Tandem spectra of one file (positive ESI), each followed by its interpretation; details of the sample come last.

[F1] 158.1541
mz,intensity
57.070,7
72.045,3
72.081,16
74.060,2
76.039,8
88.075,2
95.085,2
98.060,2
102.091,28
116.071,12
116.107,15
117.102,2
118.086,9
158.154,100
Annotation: Likely formula C9H19NO ([M+H]+, ion C9H20NO+). Elutes at 4.0 min.
Peak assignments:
- m/z 57.070 C4H9+
- m/z 72.045 C3H6NO+ loss of C6H14
- m/z 72.081 C4H10N+ loss of C5H10O
- m/z 74.060 C3H8NO+ loss of C6H12
- m/z 88.075 C4H10NO+ loss of C5H10
- m/z 95.085 C7H11+ loss of C2H9NO
- m/z 102.091 C5H12NO+ loss of C4H8
- m/z 116.107 C6H14NO+ loss of C3H6
- m/z 158.154 C9H20NO+ precursor

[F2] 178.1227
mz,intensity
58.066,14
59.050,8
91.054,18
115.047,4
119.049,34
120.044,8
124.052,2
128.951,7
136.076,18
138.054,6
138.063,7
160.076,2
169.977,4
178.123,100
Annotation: Composition C11H16NO+; not identified further. Elutes at 4.1 min.
Chance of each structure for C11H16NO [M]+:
- (2-formylphenyl)methyl-trimethylazanium, C[N+](C)(C)Cc1ccccc1C=O: 24%
- trimethyl(phenacyl)azanium, C[N+](C)(C)CC(=O)c1ccccc1: 14%
- (3-formylphenyl)methyl-trimethylazanium, C[N+](C)(C)Cc1cccc(C=O)c1: 10%
- (4-formylphenyl)methyl-trimethylazanium, C[N+](C)(C)Cc1ccc(C=O)cc1: 6%
- something else: 46%
Peak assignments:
- m/z 58.066 C3H8N+
- m/z 59.050 C3H7O+
- m/z 91.054 C7H7+ loss of C4H9NO
- m/z 119.049 C8H7O+ loss of C3H9N
- m/z 120.044 C7H6NO+ loss of C4H10
- m/z 136.076 C8H10NO+ loss of C3H6
- m/z 178.123 C11H16NO+ precursor

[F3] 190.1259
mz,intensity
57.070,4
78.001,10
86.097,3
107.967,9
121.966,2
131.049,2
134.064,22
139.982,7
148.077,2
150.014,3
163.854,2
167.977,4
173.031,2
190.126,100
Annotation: Composition C9H20NOS+; not identified further. Elutes at 4.1 min.
Peak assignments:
- m/z 57.070 C4H9+
- m/z 78.001 CH4NOS+
- m/z 86.097 C5H12N+
- m/z 134.064 C5H12NOS+ loss of C4H8
- m/z 190.126 C9H20NOS+ precursor

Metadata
Sample origin: Rattus norvegicus
MS platform: Q Exactive
Preparation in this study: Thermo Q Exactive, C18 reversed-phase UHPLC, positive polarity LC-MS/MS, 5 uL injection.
Sample: method: C18 RP-UHPLC, Q Exactive, positive mode; material: plasma
